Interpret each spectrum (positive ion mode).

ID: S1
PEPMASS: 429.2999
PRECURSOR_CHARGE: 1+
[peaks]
81.0699 (4) [C6H9+]
95.0492 (6) [C6H7O+]
95.0856 (7) [C7H11+]
107.0856 (5) [C8H11+]
109.0648 (6) [C7H9O+]
109.1013 (5) [C8H13+]
119.0856 (6) [C9H11+]
121.0648 (16) [C8H9O+]
121.1012 (7) [C9H13+]
123.0805 (8) [C8H11O+]
137.0962 (10) [C9H13O+]
161.1325 (7) [C12H17+]
165.0911 (17) [C10H13O2+]
173.1325 (4) [C13H17+]
179.1067 (14) [C11H15O2+]
213.1637 (9) [C16H21+]
214.1074 (10)
231.1744 (36) [C16H23O+]
269.1901 (11) [C19H25O+]
285.1846 (4) [C19H25O2+]
289.1774 (25)
315.2317 (24) [C21H31O2+]
316.2344 (4)
393.2787 (10) [C27H37O2+ (loss of 2 H2O)]
411.1064 (10)
411.2891 (100) [C27H39O3+ (loss of H2O)]
412.2901 (28)
429.2990 (36) [C27H41O4+ precursor]
ID: Ion formula C27H41O4+; adduct and structure open. Confidence 1.00. Elutes at 307 s.

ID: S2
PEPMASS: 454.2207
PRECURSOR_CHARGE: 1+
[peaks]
58.0655 (3) [C3H8N+]
71.0493 (4) [C4H7O+]
81.0700 (4) [C6H9+]
95.0856 (5) [C7H11+]
97.0649 (3) [C6H9O+]
105.0700 (5) [C8H9+]
107.0856 (3) [C8H11+]
109.1013 (3) [C8H13+]
111.0806 (3) [C7H11O+]
119.0856 (5) [C9H11+]
121.1013 (4) [C9H13+]
123.1168 (3) [C9H15+]
133.1014 (3) [C10H13+]
142.0476 (3) [C4H9NNaO3+]
147.0805 (3) [C10H11O+]
157.0978 (3)
194.1177 (9) [C11H16NO2+]
210.0372 (5) [C7H9NNaO5+]
267.1736 (3) [C19H23O+]
281.1535 (3) [C19H21O2+]
335.1627 (10) [C20H24NaO3+]
395.1674 (6)
410.1934 (18) [C22H29NNaO5+ (loss of C2H4O)]
411.1955 (3)
422.1938 (6) [C23H29NNaO5+ (loss of CH4O)]
436.2085 (6) [C24H31NNaO5+ (loss of H2O)]
437.2697 (5)
454.2195 (100) [C24H33NNaO6+ precursor]
ID: Ion formula C24H33NNaO6+; adduct and structure open. Another ion of the same compound would help confirm this. Confidence 0.92. Elutes at 309 s.

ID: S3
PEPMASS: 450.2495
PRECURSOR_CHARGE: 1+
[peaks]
74.0601 (31) [C3H8NO+]
81.0699 (10) [C6H9+]
91.0543 (15) [C7H7+]
102.0550 (28) [C4H8NO2+]
105.0699 (26) [C8H9+]
120.0655 (100) [C4H10NO3+]
133.1012 (70) [C10H13+]
209.1327 (11) [C16H17+]
225.1640 (10) [C17H21+]
227.1433 (11) [C16H19O+]
237.1637 (21) [C18H21+]
249.1639 (25)
255.1745 (15) [C18H23O+]
267.1744 (52) [C19H23O+]
269.1900 (32) [C19H25O+]
285.1849 (65) [C19H25O2+]
295.1691 (25)
313.1802 (27) [C20H25O3+]
331.1899 (11) [C20H27O4+]
368.2225 (10) [C23H30NO3+ (loss of CH6O4)]
396.2169 (11) [C24H30NO4+ (loss of 3 H2O)]
399.1771 (14)
414.2274 (96) [C24H32NO5+ (loss of 2 H2O)]
415.2302 (18)
417.1881 (50)
418.1920 (23)
431.2028 (17)
432.2366 (14)
ID: Ion C24H36NO7+, likely [M+H]+ of C24H35NO7; structure open. Confidence 0.94. Elutes at 303 s.

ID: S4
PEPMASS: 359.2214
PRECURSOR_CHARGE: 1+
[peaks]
69.0700 (13) [C5H9+]
81.0699 (16) [C6H9+]
93.0699 (9) [C7H9+]
95.0855 (17) [C7H11+]
97.0648 (24) [C6H9O+]
107.0491 (18) [C7H7O+]
107.0855 (11) [C8H11+]
109.1012 (19) [C8H13+]
121.1011 (11) [C9H13+]
133.1012 (9) [C10H13+]
135.0440 (35) [C8H7O2+]
135.1168 (13) [C10H15+]
147.0804 (9) [C10H11O+]
149.0598 (10) [C9H9O2+]
151.0389 (22) [C8H7O3+]
161.0960 (10) [C11H13O+]
175.1117 (10) [C12H15O+]
180.1382 (15)
203.1066 (24) [C13H15O2+]
225.1274 (13) [C16H17O+]
227.1429 (9) [C16H19O+]
231.1015 (11) [C14H15O3+]
282.1702 (10)
323.2000 (20) [C22H27O2+ (loss of 2 H2O)]
341.2108 (100) [C22H29O3+ (loss of H2O)]
342.0415 (8)
342.2135 (15)
359.2215 (26) [C22H31O4+ precursor]
ID: Ion formula C22H31O4+; adduct and structure open. Confidence 1.00. Elutes at 312 s.

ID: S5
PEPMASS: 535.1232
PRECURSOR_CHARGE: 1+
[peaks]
184.0735 (8)
191.0703 (9) [C11H11O3+]
206.0574 (5)
219.0651 (19) [C12H11O4+]
243.0651 (100) [C14H11O4+]
244.0687 (8)
245.0445 (6) [C13H9O5+]
247.0602 (4) [C13H11O5+]
255.0651 (8) [C15H11O4+]
263.0548 (8) [C13H11O6+]
265.0706 (5) [C13H13O6+]
271.0600 (31) [C15H11O5+]
272.0647 (4)
273.0754 (8) [C15H13O5+]
283.0598 (25) [C16H11O5+]
311.0548 (33) [C17H11O6+]
312.0602 (7)
471.1071 (42) [C27H19O8+ (loss of CH2O2 + H2O)]
472.1108 (7)
473.1245 (4) [C27H21O8+ (loss of CH2O3)]
475.1023 (8) [C26H19O9+ (loss of C2H4O2)]
489.1182 (33) [C27H21O9+ (loss of CH2O2)]
490.1218 (5)
517.1133 (35) [C28H21O10+ (loss of H2O)]
518.1179 (5)
535.1252 (5) [C28H23O11+ precursor]
ID: Ion C28H23O11+, likely [M+H]+ of C28H22O11; structure open. Confidence 0.95. Elutes at 311 s.
Structure candidates for C28H22O11 [M+H]+, most likely first: ustilaginoidin I, Cc1cc(=O)c2c(O)c3c(cc2o1)C(c1c(O)cc(O)c2c(O)c4c(cc12)OC(CO)CC4=O)C(O)=CC3O 0.19; none of these 0.81

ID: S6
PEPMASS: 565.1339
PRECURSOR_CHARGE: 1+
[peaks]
243.0652 (25) [C14H11O4+]
244.0687 (6)
259.0603 (4) [C14H11O5+]
271.0601 (11) [C15H11O5+]
272.0673 (8)
455.1126 (7) [C27H19O7+]
470.0995 (7)
483.1073 (6) [C28H19O8+ (loss of CH6O4)]
485.1232 (100) [C28H21O8+ (loss of CH4O4)]
486.1284 (17)
499.0445 (5)
501.1196 (7) [C28H21O9+ (loss of CH2O2 + H2O)]
529.1134 (43) [C29H21O10+ (loss of 2 H2O)]
530.1172 (8)
ID: Ion C29H25O12+, likely [M+H]+ of C29H24O12; structure open. Confidence 0.99. Elutes at 304 s.
Structure candidates for C29H24O12 [M+H]+, most likely first: COc1cc(O)c(C(=O)O)c(-c2c(C)cc(O)c(O)c2-c2c(O)c(O)cc(C)c2-c2cc(O)cc(O)c2C(=O)O)c1 (in silico) 0.13; none of these 0.87

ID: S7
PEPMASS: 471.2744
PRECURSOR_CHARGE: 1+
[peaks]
59.0607 (43)
69.0700 (35) [C5H9+]
71.0492 (39) [C4H7O+]
81.0700 (51) [C6H9+]
83.0856 (44) [C6H11+]
93.0699 (28) [C7H9+]
95.0492 (28) [C6H7O+]
95.0855 (54) [C7H11+]
97.0649 (32) [C6H9O+]
107.0857 (39) [C8H11+]
109.0649 (25) [C7H9O+]
109.1014 (31) [C8H13+]
111.0804 (32) [C7H11O+]
119.0857 (36) [C9H11+]
121.1012 (38) [C9H13+]
123.1169 (85) [C9H15+]
133.1012 (29) [C10H13+]
145.1013 (38) [C11H13+]
147.1170 (33) [C11H15+]
159.1170 (43) [C12H15+]
173.1329 (25) [C13H17+]
215.1793 (27) [C16H23+]
251.0897 (52)
401.1956 (24) [C23H29O6+ (loss of C5H10)]
409.1220 (34)
417.2253 (44)
435.2523 (50) [C28H35O4+ (loss of 2 H2O)]
453.2622 (100) [C28H37O5+ (loss of H2O)]
ID: Ion formula C28H39O6+; adduct and structure open. Confidence 0.97. Elutes at 312 s.

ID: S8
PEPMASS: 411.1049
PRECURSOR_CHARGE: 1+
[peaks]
81.0699 (2) [C6H9+]
85.0648 (4) [C5H9O+]
95.0492 (2) [C6H7O+]
95.0856 (2) [C7H11+]
105.0699 (2) [C8H9+]
107.0856 (2) [C8H11+]
109.1011 (2) [C8H13+]
113.0597 (2) [C6H9O2+]
119.0855 (2) [C9H11+]
121.1012 (2) [C9H13+]
143.0852 (2) [C11H11+]
159.1167 (2) [C12H15+]
161.1325 (2) [C12H17+]
171.1168 (1) [C13H15+]
182.1178 (2)
188.0556 (2)
214.1077 (2)
267.1747 (2)
268.1777 (4)
269.1898 (3)
284.1648 (3)
298.2239 (2)
370.2007 (3)
381.0578 (8) [C18H14NaO8+ (loss of C2H6)]
392.2654 (2)
393.2778 (2)
396.0814 (2) [C19H17NaO8+•]
411.1049 (100) [C20H20NaO8+ precursor]
ID: Ion C20H20NaO8+, likely [M+Na]+ of C20H20O8; structure open. Confidence 0.96. Elutes at 312 s.

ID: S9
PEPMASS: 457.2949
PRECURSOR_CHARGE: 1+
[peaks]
69.0700 (41) [C5H9+]
71.0492 (99) [C4H7O+]
73.0648 (37) [C4H9O+]
81.0699 (51) [C6H9+]
83.0855 (44) [C6H11+]
93.0700 (27) [C7H9+]
95.0855 (43) [C7H11+]
97.0649 (27) [C6H9O+]
99.0805 (37) [C6H11O+]
107.0855 (43) [C8H11+]
109.1012 (30) [C8H13+]
111.0805 (51) [C7H11O+]
121.1012 (38) [C9H13+]
123.1169 (41) [C9H15+]
139.1119 (28) [C9H15O+]
142.0477 (33)
145.1012 (25) [C11H13+]
159.1168 (30) [C12H15+]
173.0961 (33) [C12H13O+]
189.0911 (58) [C12H13O2+]
231.1378 (33) [C15H19O2+]
283.1691 (35) [C19H23O2+]
311.2000 (29) [C21H27O2+]
369.2056 (43) [C23H29O4+ (loss of C5H12O)]
421.2352 (31)
421.2755 (29)
439.2910 (62)
457.2938 (100) [C28H41O5+ precursor]
ID: Ion formula C28H41O5+; adduct and structure open. Confidence 0.99. Elutes at 310 s.

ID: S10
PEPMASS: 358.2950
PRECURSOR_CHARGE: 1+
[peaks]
62.0603 (100) [C2H8NO+]
67.0544 (12) [C5H7+]
69.0700 (6) [C5H9+]
79.0542 (8) [C6H7+]
81.0699 (23) [C6H9+]
83.0855 (5) [C6H11+]
93.0699 (10) [C7H9+]
95.0855 (24) [C7H11+]
105.0699 (5) [C8H9+]
106.0652 (6) [C7H8N+]
107.0855 (9) [C8H11+]
109.1012 (14) [C8H13+]
119.0856 (5) [C9H11+]
121.1011 (10) [C9H13+]
123.1168 (5) [C9H15+]
135.1168 (11) [C10H15+]
145.1011 (10) [C11H13+]
147.1167 (7) [C11H15+]
149.1324 (6) [C11H17+]
162.1277 (81) [C11H16N+]
187.1481 (5) [C14H19+]
261.2215 (7) [C18H29O+ (loss of C2H11NO3)]
279.2315 (6) [C18H31O2+ (loss of C2H9NO2)]
282.1700 (22)
317.0807 (10)
322.2739 (75) [C20H36NO2+ (loss of 2 H2O)]
323.2830 (7)
340.2844 (23) [C20H38NO3+ (loss of H2O)]
ID: Ion formula C20H40NO4+; adduct and structure open. Confidence 0.99. Elutes at 303 s.

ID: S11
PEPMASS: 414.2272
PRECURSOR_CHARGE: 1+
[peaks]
58.0654 (11) [C3H8N+]
105.0699 (61) [C8H9+]
121.0648 (27) [C8H9O+]
136.0757 (11) [C8H10NO+]
148.0755 (16) [C9H10NO+]
152.0341 (15) [C7H6NO3+]
161.1324 (71) [C12H17+]
162.0549 (43) [C9H8NO2+]
164.0705 (73) [C9H10NO2+]
180.0656 (8) [C9H10NO3+]
182.0812 (11) [C9H12NO3+]
188.0553 (22) [C7H10NO5+]
190.0862 (63) [C11H12NO2+]
208.0968 (58) [C11H14NO3+]
224.0915 (8) [C11H14NO4+]
225.1637 (10) [C17H21+]
226.1072 (11) [C11H16NO4+]
282.1851 (86) [C19H24NO+]
283.1931 (10)
284.1644 (16) [C18H22NO2+]
296.2005 (28) [C20H26NO+]
324.1956 (100) [C21H26NO2+ (loss of C3H6O3)]
325.2028 (13) [C21H27NO2+•]
352.1903 (32) [C22H26NO3+ (loss of C2H6O2)]
370.2007 (8) [C22H28NO4+ (loss of C2H4O)]
378.2059 (11) [C24H28NO3+ (loss of 2 H2O)]
396.2170 (18) [C24H30NO4+ (loss of H2O)]
414.2276 (55) [C24H32NO5+ precursor]
ID: Ion formula C24H32NO5+; adduct and structure open. Confidence 0.99. Elutes at 311 s.

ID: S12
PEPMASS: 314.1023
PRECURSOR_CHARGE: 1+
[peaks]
296.0917 (100) [C17H14NO4+ (loss of H2O)]
297.0951 (10)
314.1023 (38) [C17H16NO5+ precursor]
ID: Ion C17H16NO5+, likely [M+H]+ of C17H15NO5; structure open. Confidence 0.83. Elutes at 305 s.

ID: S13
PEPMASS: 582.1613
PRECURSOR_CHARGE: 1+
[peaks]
243.0653 (22) [C14H11O4+]
271.0602 (10) [C15H11O5+]
272.0676 (7)
273.0755 (5) [C15H13O5+]
427.0605 (6)
455.1125 (6) [C27H19O7+]
483.1072 (6) [C28H19O8+ (loss of CH9NO4)]
485.1233 (100) [C28H21O8+ (loss of CH7NO4)]
486.1283 (15)
501.1180 (6) [C28H21O9+ (loss of CH7NO3)]
529.1133 (68) [C29H21O10+ (loss of 2 H2O + NH3)]
530.1165 (12)
ID: Ion C29H28NO12+, likely [M+NH4]+ of C29H24O12; structure open. Confidence 0.98. Elutes at 307 s.

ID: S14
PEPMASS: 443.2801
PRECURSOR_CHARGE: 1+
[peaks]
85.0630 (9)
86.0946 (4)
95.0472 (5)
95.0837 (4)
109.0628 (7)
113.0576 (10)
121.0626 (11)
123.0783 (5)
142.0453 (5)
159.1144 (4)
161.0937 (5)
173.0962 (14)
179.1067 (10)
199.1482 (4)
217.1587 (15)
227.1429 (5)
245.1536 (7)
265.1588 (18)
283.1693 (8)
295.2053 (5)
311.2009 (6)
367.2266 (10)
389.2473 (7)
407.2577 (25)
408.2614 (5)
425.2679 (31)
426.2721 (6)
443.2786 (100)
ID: No annotation. Elutes at 305 s.

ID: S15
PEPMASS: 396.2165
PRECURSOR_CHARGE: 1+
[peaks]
81.0699 (10) [C6H9+]
105.0699 (100) [C8H9+]
119.0855 (9) [C9H11+]
121.0648 (60) [C8H9O+]
122.0600 (11) [C7H8NO+]
136.0757 (17) [C8H10NO+]
146.0600 (8) [C9H8NO+]
147.0802 (7) [C10H11O+]
148.0755 (17) [C9H10NO+]
161.1324 (99) [C12H17+]
162.0549 (49) [C9H8NO2+]
162.1358 (8)
164.0705 (100) [C9H10NO2+]
190.0862 (40) [C11H12NO2+]
191.0703 (14) [C11H11O3+]
208.0968 (86) [C11H14NO3+]
209.1000 (7)
282.1851 (92) [C19H24NO+]
283.1882 (12)
296.2007 (29) [C20H26NO+]
324.1957 (70) [C21H26NO2+ (loss of C3H4O2)]
325.1996 (10)
334.1073 (10)
352.1903 (14) [C22H26NO3+ (loss of C2H4O)]
360.0865 (17)
378.0969 (32)
378.2048 (10)
396.2151 (23) [C24H30NO4+ precursor]
ID: Tentative composition C24H30NO4+. Confidence 0.56. May be an in-source fragment of S11. Elutes at 313 s.

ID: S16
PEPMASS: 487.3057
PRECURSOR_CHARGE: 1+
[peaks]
85.0648 (5) [C5H9O+]
95.0855 (6) [C7H11+]
97.0649 (5) [C6H9O+]
107.0856 (6) [C8H11+]
123.0804 (10) [C8H11O+]
123.1170 (7) [C9H15+]
133.1012 (5) [C10H13+]
145.1013 (6) [C11H13+]
149.1324 (7) [C11H17+]
161.0962 (5) [C11H13O+]
201.1640 (15) [C15H21+]
203.1432 (12) [C14H19O+]
219.1744 (31) [C15H23O+]
229.1587 (8) [C16H21O+]
267.1743 (7) [C19H23O+]
295.2051 (12) [C21H27O+]
313.2162 (82) [C21H29O2+]
314.2193 (10)
341.2111 (41) [C22H29O3+]
342.2136 (5)
359.2216 (8) [C22H31O4+]
391.2632 (26) [C27H35O2+ (loss of C2H8O4)]
409.2737 (100) [C27H37O3+ (loss of C2H6O3)]
410.2772 (16)
427.2841 (18) [C27H39O4+ (loss of C2H4O2)]
445.2953 (9) [C27H41O5+ (loss of C2H2O)]
469.2961 (23) [C29H41O5+ (loss of H2O)]
487.3064 (45) [C29H43O6+ precursor]
ID: Ion formula C29H43O6+; adduct and structure open. Confidence 1.00. Elutes at 309 s.

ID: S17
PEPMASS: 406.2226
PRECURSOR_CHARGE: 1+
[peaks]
56.0498 (7) [C3H6N+]
74.0601 (34) [C3H8NO+]
102.0550 (25) [C4H8NO2+]
109.1012 (9) [C8H13+]
120.0656 (100) [C4H10NO3+]
161.1325 (6) [C12H17+]
168.1020 (4) [C9H14NO2+]
193.0861 (4) [C11H13O3+]
199.1482 (8) [C15H19+]
241.1588 (10) [C17H21O+]
243.1381 (7) [C16H19O2+]
245.1536 (28) [C16H21O2+]
287.1642 (29) [C18H23O3+]
288.1675 (4)
329.2113 (8) [C21H29O3+ (loss of CH3NO3)]
342.2062 (6) [C21H28NO3+ (loss of CH2O2 + H2O)]
344.1851 (5) [C20H26NO4+ (loss of C2H6O2)]
360.2177 (5) [C21H30NO4+ (loss of CH2O2)]
388.2120 (15) [C22H30NO5+ (loss of H2O)]
406.2220 (12) [C22H32NO6+ precursor]
ID: Ion C22H32NO6+, likely [M+H]+ of C22H31NO6; structure open. Likely class: Carboxylic acids and derivatives. Confidence 0.78. Elutes at 308 s.

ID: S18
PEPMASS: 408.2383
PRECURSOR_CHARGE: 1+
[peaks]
56.0498 (5) [C3H6N+]
74.0601 (28) [C3H8NO+]
102.0550 (18) [C4H8NO2+]
120.0656 (100) [C4H10NO3+]
243.1381 (17) [C16H19O2+]
261.1486 (13) [C16H21O3+]
271.1696 (6) [C18H23O2+]
289.1799 (48) [C18H25O3+]
290.1833 (6)
329.2112 (5) [C21H29O3+ (loss of CH5NO3)]
390.0977 (11)
390.2277 (4) [C22H32NO5+ (loss of H2O)]
408.2373 (11) [C22H34NO6+ precursor]
ID: Ion C22H34NO6+, likely [M+H]+ of C22H33NO6; structure open. Confidence 0.94. Elutes at 305 s.

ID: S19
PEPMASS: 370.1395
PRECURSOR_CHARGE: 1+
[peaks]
185.0710 (7) [C11H9N2O+]
213.0659 (10) [C12H9N2O2+]
229.1564 (16)
236.0818 (15) [C14H10N3O+]
278.1287 (8) [C17H16N3O+ (loss of C2H4O4)]
284.1646 (8)
306.1235 (12) [C18H16N3O2+ (loss of CH2O2 + H2O)]
324.1341 (100) [C18H18N3O3+ (loss of CH2O2)]
325.1381 (13)
352.1290 (63) [C19H18N3O4+ (loss of H2O)]
353.1326 (8)
370.1395 (20) [C19H20N3O5+ precursor]
ID: Ion C19H20N3O5+, likely [M+H]+ of C19H19N3O5; structure open. Confidence 0.99. Elutes at 314 s.

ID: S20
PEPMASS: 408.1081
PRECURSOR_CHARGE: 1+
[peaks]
390.0970 (100) [C22H16NO6+ (loss of H2O)]
391.1004 (16)
408.1075 (47) [C22H18NO7+ precursor]
ID: Tentative composition C22H18NO7+. Confidence 0.68. Elutes at 302 s.

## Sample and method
Organism: Alternaria
Instrument: Q Exactive
Preparation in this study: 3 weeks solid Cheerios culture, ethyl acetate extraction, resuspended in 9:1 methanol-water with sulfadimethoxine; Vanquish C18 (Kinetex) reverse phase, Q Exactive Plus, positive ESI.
Extract: ethyl acetate
Method: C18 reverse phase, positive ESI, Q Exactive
Material: fungal culture extract
Time: 3 weeks
Dataset: Chemical and Genetic Fungal Diversity
Keywords: LCMS, ALTERNARIA
Accession: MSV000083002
